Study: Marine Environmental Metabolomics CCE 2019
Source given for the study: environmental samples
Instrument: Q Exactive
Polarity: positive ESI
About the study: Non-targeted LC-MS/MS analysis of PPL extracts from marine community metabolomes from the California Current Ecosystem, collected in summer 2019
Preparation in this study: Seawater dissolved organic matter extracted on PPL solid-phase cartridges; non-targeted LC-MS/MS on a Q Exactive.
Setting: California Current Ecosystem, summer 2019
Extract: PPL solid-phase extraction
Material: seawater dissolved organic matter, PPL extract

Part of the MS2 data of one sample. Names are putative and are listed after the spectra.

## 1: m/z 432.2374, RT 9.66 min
pic 83.050 / 4.62 = C5H7O+
pic 85.066 / 4.73
pic 107.086 / 15.55 = C8H11+
pic 119.086 / 100.00 = C9H11+
pic 129.055 / 5.12 = C6H9O3+
pic 133.101 / 4.88
pic 135.081 / 39.38 = C9H11O+
pic 145.102 / 5.48
pic 149.096 / 5.23
pic 157.102 / 6.14
pic 171.117 / 5.44
pic 397.196 / 10.51
pic 397.240 / 5.66
pic 415.210 / 13.22
## 2: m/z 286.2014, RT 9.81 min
pic 79.055 / 18.51 = C6H7+
pic 81.070 / 25.24 = C6H9+
pic 83.050 / 16.35 = C5H7O+
pic 85.065 / 18.21 = C5H9O+
pic 91.055 / 15.92 = C7H7+
pic 93.070 / 19.51 = C7H9+
pic 95.086 / 20.52 = C7H11+
pic 105.070 / 14.95 = C8H9+
pic 107.086 / 20.61 = C8H11+
pic 109.102 / 15.64 = C8H13+
pic 139.076 / 12.94 = C8H11O2+
pic 195.138 / 100.00 = C12H19O2+ (loss of C3H9NO2)
pic 251.201 / 30.49
pic 269.175 / 96.83 = C15H25O4+ (loss of NH3)
## 3: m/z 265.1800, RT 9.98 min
pic 81.071 / 16.50 = C6H9+
pic 95.086 / 100.00 = C7H11+
pic 99.044 / 11.82
pic 99.081 / 18.76 = C6H11O+
pic 121.101 / 16.69 = C9H13+
pic 123.081 / 99.22 = C8H11O+
pic 125.096 / 15.83 = C8H13O+
pic 141.091 / 58.64 = C8H13O2+
pic 145.101 / 17.00 = C11H13+
pic 163.112 / 17.58 = C11H15O+
pic 177.128 / 11.15 = C12H17O+ (loss of C4H8O2)
pic 191.107 / 44.07 = C12H15O2+ (loss of C4H10O)
pic 209.117 / 23.25
pic 265.181 / 46.58 = precursor

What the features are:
1 (432.2374): [M+NH4]+ of C24H30O6. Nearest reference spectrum Eplerenone, COC(=O)C1C=C2CC(=O)CCC2(C)C23OC2CC2(C)C(CCC24CCC(=O)O4)C13; the fit is partial, so an isomer is as likely.
2 (286.2014): Likely formula C15H24O4 ([M+NH4]+, ion C15H28NO4+).
3 (265.1800): Level 3: related to the [M+H]+ ion of 1,7,7-Trimethyl-1,2,3,3a,5a,6,7,8-Octahydrocyclopenta[c]pentalene-4-Carboxylic Acid, CC1CCC2C(C(=O)O)=CC3CC(C)(C)CC132, with +CH2O (+30.0106 Da). 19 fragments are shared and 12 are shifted. Formula C16H24O3, [M+H]+. The link is tentative.
